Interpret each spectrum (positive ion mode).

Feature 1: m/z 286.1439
peaks = {115.0545: (124, "C9H7+"), 135.0437: (331, "C8H7O2+"), 143.0487: (274, "C10H7O+"), 149.0142: 69, 171.0424: 151, 173.0585: (89, "C11H9O2+ (*C=CC=Cc1ccc2c(c1)OCO2)"), 201.0538: (1000, "C12H9O3+ (*C(=O)C=CC=Cc1ccc2c(c1)OCO2)"), 202.0614: 86, 286.1430: (156, "C17H20NO3+ precursor")}
What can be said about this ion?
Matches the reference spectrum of Piperine. Formula C17H19NO3, ion [M+H]+, structure C1CCCN(C(=O)C=CC=Cc2ccc3c(c2)OCO3)C1. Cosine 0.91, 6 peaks. Eluted at 7.2 min.

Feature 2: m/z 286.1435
peaks = {112.0752: (43, "C6H10NO+ (*C(=O)N1CCCCC1)"), 115.0528: 149, 116.0582: 38, 117.0718: 39, 135.0440: (522, "C8H7O2+"), 136.0471: 52, 138.0897: 44, 143.0490: (221, "C10H7O+"), 145.0636: 37, 151.0927: 68, 159.0436: (69, "C10H7O2+"), 171.0438: (236, "C11H7O2+"), 173.0583: 91, 201.0542: (1000, "C12H9O3+ (*C(=O)C=CC=Cc1ccc2c(c1)OCO2)"), 202.0576: 151, 203.0598: 41, 286.1426: (259, "C17H20NO3+ precursor")}
Annotation?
Piperine, C17H19NO3, [M+H]+, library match (level 2). SMILES C(C=CC(=O)N1CCCCC1)=Cc1ccc2c(c1)OCO2. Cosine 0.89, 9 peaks. Eluted at 6.7 min.

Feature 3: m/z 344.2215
peaks = {86.0964: (52, "C5H12N+ (*N1CCCCC1)"), 112.0756: (110, "C6H10NO+ (*C(=O)N1CCCCC1)"), 135.0438: (1000, "C8H7O2+"), 136.0470: 79, 154.1227: (42, "C9H16NO+ (*CCCC(=O)N1CCCCC1)"), 222.1850: (67, "C14H24NO+ (*C=CCCCCCCC(=O)N1CCCCC1)"), 344.2218: (369, "C21H30NO3+ precursor")}
What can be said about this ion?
Level 2: Piperolein B | C21H29NO3 | [M+H]+ | C1CCCCN1C(=O)CCCCCCC=Cc1ccc2c(c1)OCO2. Eluted at 7.4 min.

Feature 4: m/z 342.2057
peaks = {86.0972: (72, "C5H12N+"), 93.0703: (63, "C7H9+"), 103.0546: (231, "C8H7+"), 112.0763: (294, "C6H10NO+"), 117.0670: 54, 131.0497: (944, "C9H7O+"), 132.0513: 84, 135.0435: (1000, "C8H7O2+"), 136.0473: 116, 154.1246: 119, 161.0591: (307, "C10H9O2+"), 175.0735: 68, 181.1493: 80, 185.0966: (94, "C13H13O+"), 194.1563: 66, 215.1125: 94, 220.1689: (130, "C14H22NO+"), 342.2084: (184, "C21H28NO3+ precursor")}
Which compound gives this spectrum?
Ion formula C21H28NO3+; adduct and structure open. (p = 1.00). Eluted at 7.1 min.

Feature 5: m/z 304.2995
peaks = {91.0547: (706, "C7H7+"), 92.0573: 52, 212.2366: (1000, "C14H30N+ loss of C7H8"), 213.2410: 73, 304.2996: (876, "C21H38N+ precursor")}
Identity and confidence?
[M]+ of C21H38N: Benzododecinium, CCCCCCCCCCCC[N+](C)(C)Cc1ccccc1, or an isomer much like it. (p = 0.97). Eluted at 6.9 min.
Chance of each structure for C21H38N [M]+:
  Benzododecinium, CCCCCCCCCCCC[N+](C)(C)Cc1ccccc1 0.97
  not listed 0.03

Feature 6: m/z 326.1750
peaks = {98.0602: (461, "C5H8NO+"), 99.0641: 32, 103.0551: 273, 131.0483: (1000, "C9H7O+"), 132.0519: 81, 135.0406: 60, 136.0760: (44, "C8H10NO+"), 150.0912: (287, "C9H12NO+"), 151.0935: 38, 161.0587: (187, "C10H9O2+"), 162.0636: 36, 164.1016: 42, 165.1144: (374, "C10H15NO+•"), 166.1164: 35, 326.1737: (130, "C20H24NO3+ precursor")}
What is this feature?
Ion formula C20H24NO3+; adduct and structure open. (p = 0.91). Eluted at 6.6 min.

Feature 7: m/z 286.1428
peaks = {115.0541: (168, "C9H7+"), 135.0446: (412, "C8H7O2+"), 143.0479: (201, "C10H7O+"), 151.1006: 32, 159.0450: 83, 171.0435: (158, "C11H7O2+"), 172.0482: 43, 173.0599: (100, "C11H9O2+ (*C=CC=Cc1ccc2c(c1)OCO2)"), 201.0538: (1000, "C12H9O3+ (*C(=O)C=CC=Cc1ccc2c(c1)OCO2)"), 202.0554: 116, 286.1413: (202, "C17H20NO3+ precursor")}
Annotation?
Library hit: Piperine; C17H19NO3; [M+H]+; O=C(C=CC=Cc1ccc2c(c1)OCO2)N1CCCCC1. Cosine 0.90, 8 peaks. Eluted at 6.7 min.

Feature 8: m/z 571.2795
peaks = {112.0757: (48, "C6H10NO+"), 135.0431: (90, "C8H7O2+"), 201.0539: (609, "C12H9O3+"), 202.0572: 91, 286.1430: (1000, "C17H20NO3+"), 287.1473: 225}
What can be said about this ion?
Ion formula C34H39N2O6+; adduct and structure open. Likely class: Benzodioxoles. (p = 1.00). Eluted at 6.8 min.

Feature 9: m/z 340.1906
peaks = {69.0709: 43, 84.0807: (42, "C5H10N+"), 103.0544: (245, "C8H7+"), 104.0593: 39, 112.0759: (729, "C6H10NO+"), 113.0802: 44, 131.0489: (1000, "C9H7O+"), 132.0509: 101, 135.0442: (43, "C8H7O2+"), 138.0905: (170, "C8H12NO+"), 150.0921: 47, 161.0601: (344, "C10H9O2+"), 162.0623: 35, 164.1055: 297, 165.1097: 39, 178.1243: 68, 179.1303: (463, "C11H17NO+•"), 180.1385: 36, 340.1895: (213, "C21H26NO3+ precursor")}
What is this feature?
Ion formula C21H26NO3+; adduct and structure open. Likely class: Benzodioxoles. (p = 0.99). Eluted at 7.1 min.

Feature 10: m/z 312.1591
peaks = {103.0547: (58, "C8H7+"), 112.0753: (91, "C6H10NO+"), 131.0488: (191, "C9H7O+"), 138.0912: (55, "C8H12NO+"), 141.0695: (841, "C11H9+"), 142.0732: 98, 161.0596: (52, "C10H9O2+"), 164.1064: (43, "C10H14NO+"), 169.0644: (1000, "C12H9O+"), 170.0675: 113, 197.0594: (270, "C13H9O2+"), 198.0631: 35, 199.0750: (203, "C13H11O2+"), 227.0698: (413, "C14H11O3+ loss of C5H11N"), 228.0729: 54}
Which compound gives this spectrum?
Ion formula C19H22NO3+; adduct and structure open. Likely class: Benzodioxoles. (p = 1.00). Eluted at 6.6 min.

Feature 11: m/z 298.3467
peaks = {156.1741: (16, "C10H22N+"), 158.1905: (134, "C10H24N+"), 159.1918: 16, 184.2051: (11, "C12H26N+"), 186.2220: (141, "C12H28N+"), 187.2262: 15, 298.3466: (1000, "C20H44N+ precursor")}
What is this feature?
Ion formula C20H44N+; adduct and structure open. (p = 1.00). Eluted at 7.3 min.

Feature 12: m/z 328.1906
peaks = {103.0545: (250, "C8H7+"), 131.0488: (1000, "C9H7O+"), 132.0522: 73, 135.0427: 32, 152.1068: (49, "C9H14NO+"), 161.0597: (226, "C10H9O2+"), 167.1305: 56}
Best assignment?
Ion formula C20H26NO3+; adduct and structure open. Likely class: Benzodioxoles. (p = 1.00). Eluted at 6.8 min.

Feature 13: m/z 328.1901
peaks = {103.0540: (198, "C8H7+"), 131.0488: (1000, "C9H7O+"), 132.0526: 90, 135.0439: (45, "C8H7O2+"), 152.1057: (54, "C9H14NO+"), 161.0590: (265, "C10H9O2+"), 167.1305: 78, 328.1911: (33, "C20H26NO3+ precursor")}
Best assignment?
Ion formula C20H26NO3+; adduct and structure open. (p = 1.00). Eluted at 6.8 min.

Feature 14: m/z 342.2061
peaks = {86.0963: (50, "C5H12N+ (*N1CCCCC1)"), 98.0969: (37, "C6H12N+"), 103.0550: (33, "C8H7+"), 112.0758: (109, "C6H10NO+ (*C(=O)N1CCCCC1)"), 131.0486: (135, "C9H7O+"), 135.0435: (1000, "C8H7O2+"), 136.0468: 79, 138.0914: (106, "C8H12NO+ (*C=CC(=O)N1CCCCC1)"), 157.0628: 30, 159.0435: (36, "C10H7O2+"), 159.0815: 32, 161.0594: (115, "C10H9O2+ (*CC=Cc1ccc2c(c1)OCO2)"), 171.1158: (32, "C13H15+"), 199.1108: (85, "C14H15O+"), 220.1697: (64, "C14H22NO+ (*C=CCCCCC=CC(=O)N1CCCCC1)"), 229.1226: (141, "C15H17O2+ (*C=CCCCCC=Cc1ccc2c(c1)OCO2)"), 342.2057: (561, "C21H28NO3+ precursor")}
What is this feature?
Neutral formula C21H27NO3 ([M+H]+); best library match Pipernonaline, SMILES O=C(C=CCCCCC=Cc1ccc2c(c1)OCO2)N1CCCCC1. A positional isomer or stereoisomer could give the same spectrum. Eluted at 7.2 min.

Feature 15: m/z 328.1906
peaks = {98.0604: (102, "C5H8NO+"), 124.0755: (80, "C7H10NO+"), 131.0487: (175, "C9H7O+"), 135.0432: (1000, "C8H7O2+"), 136.0473: 80, 149.0587: 40, 157.0629: 49, 161.0590: (101, "C10H9O2+"), 171.1180: 40, 199.1124: (62, "C14H15O+"), 229.1215: (147, "C15H17O2+ loss of C5H9NO"), 328.1903: (248, "C20H26NO3+ precursor")}
What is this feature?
Ion formula C20H26NO3+; adduct and structure open. (p = 1.00). Eluted at 6.8 min.

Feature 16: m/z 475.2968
peaks = {251.0465: (816, "C12H12O4P+"), 252.0528: 126, 269.0556: 35, 307.1101: (891, "C16H20O4P+"), 308.1127: 141, 363.1723: (1000, "C20H28O4P+"), 364.1726: 247, 419.2377: 110}
What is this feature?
Likely formula C28H43O4P ([M+H]+, ion C28H44O4P+). (p = 0.90). Eluted at 8.3 min.
Chance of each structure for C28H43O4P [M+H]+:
  bis(2,4-ditert-butylphenyl) hydrogen phosphate, CC(C)(C)c1ccc(OP(=O)(O)Oc2ccc(C(C)(C)C)cc2C(C)(C)C)c(C(C)(C)C)c1 0.30
  bis(2,6-ditert-butylphenyl) hydrogen phosphate, CC(C)(C)c1cccc(C(C)(C)C)c1OP(=O)(O)Oc1c(C(C)(C)C)cccc1C(C)(C)C 0.07
  CC(C)(C)CC(C)(C)c1ccc(OP(=O)(O)Oc2ccc(C(C)(C)CC(C)(C)C)cc2)cc1 0.04
  bis(3,5-ditert-butylphenyl) hydrogen phosphate, CC(C)(C)c1cc(OP(=O)(O)Oc2cc(C(C)(C)C)cc(C(C)(C)C)c2)cc(C(C)(C)C)c1 0.03
  not listed 0.56

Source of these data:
Source given for the study: food metagenome
Instrument: maXis
Run details: material: food; method: C18 reverse phase, positive ESI, maXis Impact HD; extract: ethanol-water
Title: GFOP - Food - Plate1-26;28
